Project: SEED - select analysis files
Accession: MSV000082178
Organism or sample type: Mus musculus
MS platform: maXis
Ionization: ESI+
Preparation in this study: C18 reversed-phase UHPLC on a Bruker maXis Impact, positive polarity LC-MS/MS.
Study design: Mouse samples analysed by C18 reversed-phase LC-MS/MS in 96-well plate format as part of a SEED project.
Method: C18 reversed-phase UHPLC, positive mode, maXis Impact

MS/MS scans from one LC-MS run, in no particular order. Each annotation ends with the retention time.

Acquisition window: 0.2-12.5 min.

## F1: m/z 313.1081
267.1024 999 C17H15O3+
249.0910 692 C17H13O2+
295.0976 459 C18H15O4+
221.0966 454 C16H13O+
277.0854 430
225.0906 387
107.0500 264 C7H7O+
173.0595 165 C11H9O2+
268.1047 144
207.0800 139
130.0648 127
145.0655 114 C10H9O+
210.0687 112 C14H10O2+•
231.0775 107
253.0827 106
147.0448 105 C9H7O2+
259.0765 97 C18H11O2+
250.0915 97
226.0938 95
267.0651 90 C16H11O4+
119.0526 84
84.0808 82
Result: C18H17O5+; most likely C18H16O5 as [M+H]+. No structure assigned. It comes off at 4.35 min.

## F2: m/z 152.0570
135.0310 999 C5H3N4O+
110.0354 341 C4H4N3O+
152.0574 281 C5H6N5O+ (precursor)
136.0384 178
128.0466 86
109.0514 82 C4H5N4+
92.0505 79
108.0446 78
93.0096 64
134.0466 62 C5H4N5+
107.0356 58
110.0600 58
80.0261 46
82.0422 38
78.0342 34
126.0548 32
134.9431 30
Result: [M+H]+ of C5H5N5O. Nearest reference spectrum guanine, Nc1nc(=O)c2[nH]cnc2[nH]1; the fit is partial, so an isomer is as likely. Ambiguous: Isoguanine (Nc1nc(=O)[nH]c2nc[nH]c12) fits too. Class: Imidazopyrimidines. It comes off at 0.99 min.

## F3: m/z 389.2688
353.2478 999 C24H33O2+
159.1171 770 C12H15+
389.2670 664 C24H37O4+ (precursor)
147.1172 607 C11H15+
335.2381 545 C24H31O+
157.1020 467 C12H13+
135.1174 445 C10H15+
133.1014 388 C10H13+
355.2628 384
371.2586 375 C24H35O3+
145.1012 370 C11H13+
195.1369 324
107.0859 322 C8H11+
131.0862 300 C10H11+
173.1330 297 C13H17+
177.1272 296 C12H17O+
161.1324 293 C12H17+
119.0866 293 C9H11+
175.1104 287
149.1322 284 C11H17+
211.1479 275 C16H19+
213.1625 272
Result: [M+H]+ of C24H36O4; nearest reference CC(CCC(=O)O)C1CCC2C3CC(=O)C4CC(=O)CCC4(C)C3CCC12C, or a close isomer. It comes off at 5.70 min.

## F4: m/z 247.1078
170.0601 999 C11H8NO+
130.0654 251 C9H8N+
115.0547 228 C9H7+
171.0656 185
142.0654 180 C10H8N+
131.0681 33
143.0689 33
116.0563 32
Result: Ion formula C13H15N2O3+; adduct and structure open. It comes off at 4.16 min.

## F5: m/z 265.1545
120.0816 999 C8H10N+
177.0546 261 C10H9O3+
145.0289 170 C9H5O2+
103.0548 108 C8H7+
117.0343 71 C8H5O+
110.0715 54
121.0840 47
149.0609 47 C9H9O2+
86.0967 43 C5H12N+
146.0596 31
Result: Ion formula C14H21N2O3+; adduct and structure open. Likely class: Carboxylic acids and derivatives. It comes off at 3.42 min.

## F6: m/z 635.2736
305.1498 999 C16H21N2O4+
287.1393 463 C16H19N2O3+
450.2041 302 C25H28N3O5+
148.0752 228 C9H10NO+
591.2830 205 C32H39N4O7+
140.0710 191 C7H10NO2+
451.2109 165
306.1499 157 C20H20NO2+
288.1443 94
592.2871 86
120.0798 86
86.0976 85 C5H12N+
617.2590 84
452.2157 66
478.1985 57 C26H28N3O6+
476.1798 55
477.1919 54 C28H29O7+
408.1941 53
129.1045 50
215.1390 50 C10H19N2O3+
136.0766 49 C8H10NO+
159.0913 48 C10H11N2+
Result: C33H39N4O9+; most likely C33H38N4O9 as [M+H]+. No structure assigned. Likely class: Tetrapyrroles and derivatives. It comes off at 4.32 min.

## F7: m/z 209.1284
149.1078 999 C9H13N2+
191.1175 159 C11H15N2O+
209.1293 106 C11H17N2O2+ (precursor)
150.1121 88
163.1233 31
Result: Ion formula C11H17N2O2+; adduct and structure open. It comes off at 3.17 min.

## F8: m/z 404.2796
386.2683 999 C24H36NO3+
404.2826 416 C24H38NO4+ (precursor)
387.2713 346
358.2742 170 C23H36NO2+
368.2592 155 C24H34NO2+
147.1171 135 C11H15+
159.1164 98 C12H15+
351.2320 98 C24H31O2+
161.1364 88
145.0998 87
369.2437 85 C24H33O3+
359.2752 83
120.0835 76
95.0875 74
119.0864 71 C9H11+
161.0970 71 C11H13O+
173.0983 68
197.1332 65 C15H17+
175.1178 64
333.2188 62
105.0709 61 C8H9+
185.1320 61 C14H17+
Result: Ion formula C24H38NO4+; adduct and structure open. It comes off at 5.06 min.
Ranked candidates for C24H37NO4 [M+H]+: Flavichalasine G, CC1=CC2C=C(C)C(C)C3C(CC(C)C)NC(=O)C23C(=O)CCC(O)C(O)CC1: 0.07; Flavichalasine B, CC1=CC2C3C(CC(=O)C24C(=O)NC(CC(C)C)C4C1C)CC(O)CCC3(C)O: 0.05; COC1CC(=O)C23C(=O)NC(CC(C)C)C2C(C)C(C)=CC3C=C(C)CCC1O: 0.04; something else: 0.84

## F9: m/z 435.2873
113.0000 999 CH6O4P+
169.0259 960 C4H10O5P+
123.0441 103 C7H7O2+
95.0854 102 C7H11+
119.0871 65
187.0373 65 C4H12O6P+
163.1473 62
109.1003 60
170.0272 56
137.1332 53 C10H17+
137.0579 51
189.1662 48
201.1702 48
135.1171 45 C10H15+
Result: C22H44O6P+; most likely C22H43O6P as [M+H]+. No structure assigned. It comes off at 8.61 min.
Ranked candidates for C22H43O6P [M+H]+: CCCCCCCCC=CCCCCCCC=COCC(O)COP(=O)(O)OC (in silico): 0.15; something else: 0.85

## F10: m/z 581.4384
581.4388 999 C32H62NaO7+ (precursor)
311.2191 233 C16H32NaO4+
293.2088 59 C16H30NaO3+
312.2225 40
294.2120 11
Result: C32H62NaO7+; most likely C32H62O7 as [M+Na]+. No structure assigned. It comes off at 7.17 min.

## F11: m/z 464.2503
234.1245 999 C12H16N3O2+
120.0816 986 C8H10N+
175.0860 368 C8H9N5+•
86.0980 360
130.0651 306 C9H8N+
217.0973 276 C12H13N2O2+
262.1200 209 C13H16N3O3+
129.1015 164
136.0755 147 C8H10NO+
189.0901 132 C10H11N3O+•
235.1258 128
121.0842 128
203.1390 124 C9H19N2O3+
375.2042 99 C19H27N4O4+
215.1399 97 C10H19N2O3+
110.0722 92 C5H8N3+
159.0915 91 C10H11N2+
243.1468 90
233.1656 86 C14H21N2O+
102.0546 83 C4H8NO2+
84.0836 78
172.0766 77 C11H10NO+
Result: C22H34N5O6+; most likely C22H33N5O6 as [M+H]+. No structure assigned. Likely class: Polypeptides. It comes off at 3.89 min.
Ranked candidates for C22H33N5O6 [M+H]+: CC(C)CC(NC(=O)C(Cc1ccccc1)NC(=O)C(N)CC(N)=O)C(=O)NC(C)C(=O)O (in silico): 0.11; CCC(C)C(NC(=O)C(Cc1ccccc1)NC(=O)C(N)CC(N)=O)C(=O)NC(C)C(=O)O (in silico): 0.04; something else: 0.85

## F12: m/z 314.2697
128.1436 999 C8H18N+
168.1378 183 C10H18NO+
186.1489 127 C10H20NO2+
129.1471 76
182.1530 38
81.0718 38
114.1282 36
Result: Ion formula C18H36NO3+; adduct and structure open. It comes off at 5.32 min.

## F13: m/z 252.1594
206.1537 999 C13H20NO+
149.0845 281 C9H11NO+•
234.1481 249
252.1604 166 C14H22NO3+ (precursor)
207.1572 155
148.0756 109 C9H10NO+
122.0607 57 C7H8NO+
150.1276 57 C10H16N+
179.1296 50
147.0836 47
Result: C14H22NO3+; most likely C14H21NO3 as [M+H]+. No structure assigned. It comes off at 4.09 min.

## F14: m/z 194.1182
135.0444 999 C8H7O2+
107.0498 547 C7H7O+
136.0460 119
Result: Ion formula C11H16NO2+; adduct and structure open. It comes off at 12.41 min.
Ranked candidates: (4-carboxyphenyl)methyl-trimethylazanium, C[N+](C)(C)Cc1ccc(C(=O)O)cc1 as [M]+: 0.14; 2-phenyl-2-(trimethylazaniumyl)acetate, C[N+](C)(C)C(C(=O)[O-])c1ccccc1 as [M+H]+: 0.03; C[N+](C)(C)CC(=O)c1ccc(O)cc1 as [M]+ (in silico): 0.03; something else: 0.80

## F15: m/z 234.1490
201.1152 999 C13H15NO+•
173.0826 437
172.0758 378 C11H10NO+
186.0914 270 C12H12NO+
145.0875 219
216.1387 186 C14H18NO+
157.0885 148 C11H11N+•
188.1068 132 C12H14NO+
202.1165 117
187.0971 64
144.0810 51 C10H10N+
174.0878 45
147.0681 39
200.1072 38
159.1048 37
105.0720 33
158.0962 31
Result: Ion formula C14H20NO2+; adduct and structure open. Likely class: Indoles and derivatives. It comes off at 4.21 min.

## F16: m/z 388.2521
126.0218 999 C2H8NO3S+
109.1017 159 C8H13+
263.2357 137
95.0867 102 C7H11+
81.0709 84 C6H9+
123.1169 83 C9H15+
133.1017 71 C10H13+
163.1483 61 C12H19+
108.0125 60 C2H6NO2S+
67.0564 59
135.1171 57 C10H15+
107.0867 56 C8H11+
79.0559 51
121.1016 49 C9H13+
161.1322 46 C12H17+
147.1155 45
149.1321 39 C11H17+
264.2415 39
119.0863 38 C9H11+
245.2253 38
137.1318 36 C10H17+
93.0700 35 C7H9+
Result: [M+H]+ of FA 18:2 amide of taurine, C20H37NO4S; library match, given at the level the spectrum supports. (N-acyl amide). It comes off at 7.03 min.

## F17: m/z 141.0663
95.0611 999 C5H7N2+
93.0451 819 C5H5N2+
81.0461 797
121.0401 622
96.0449 279 C5H6NO+
123.0550 191 C6H7N2O+
84.0825 189
96.0675 154
139.0507 154
122.0443 104
141.0676 104 C6H9N2O2+ (precursor)
94.0293 84 C5H4NO+
112.0392 79 C5H6NO2+
97.0735 54
Result: C6H9N2O2+; most likely C6H8N2O2 as [M+H]+. No structure assigned. It comes off at 0.38 min.
Ranked candidates for C6H8N2O2 [M+H]+: imidazole propionate, O=C(O)CCc1c[nH]cn1: 0.35; 1-hydroxy-3-(1H-imidazol-4-yl)propan-2-one, O=C(CO)Cc1c[nH]cn1: 0.04; something else: 0.61

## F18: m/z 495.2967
495.2968 999 C28H39N4O4+ (precursor)
466.2700 296 C27H36N3O4+
478.2711 126 C28H36N3O4+
155.1183 115 C8H15N2O+
467.2744 101
421.2120 95 C25H29N2O4+
452.2544 88 C26H34N3O4+
112.1128 87 C7H14N+
225.0901 67 C13H11N3O+•
350.1735 54 C20H22N4O2+•
136.0762 52 C8H10NO+
129.1386 47 C7H17N2+
253.0865 39 C16H13O3+
479.2732 39
453.2580 36
229.2028 35 C11H25N4O+
100.0754 35 C5H10NO+
120.0807 32 C8H10N+
86.0971 32 C5H12N+
84.0818 29 C5H10N+
422.2175 28
129.1040 28
Result: C28H39N4O4+; most likely C28H38N4O4 as [M+H]+. No structure assigned. It comes off at 3.63 min.
Ranked candidates for C28H38N4O4 [M+H]+: O=C1CC2NCCCNCCCCN(CCCN1)C(=O)CCc1ccc(O)c(c1)Oc1ccc2cc1 (in silico): 0.14; O=C1CC2NCCCNCCCCN(CCCN1)C(=O)C(Cc1ccc(O)cc1)c1cc2ccc1O (in silico): 0.03; something else: 0.83

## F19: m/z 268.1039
152.0569 999 C5H6N5O+ (piece *n1cnc2c(O)nc(=N)[nH]c21)
135.0304 124 C5H3N4O+
136.0619 108
153.0420 67
153.0573 53
137.0471 34
Result: [M+H]+ of 2'-Deoxyguanosine (C10H13N5O4); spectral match. N=c1nc(O)c2ncn(C3CC(O)C(CO)O3)c2[nH]1. Belongs to Nucleosides, nucleotides, and analogues / Purine nucleosides. It comes off at 1.22 min.
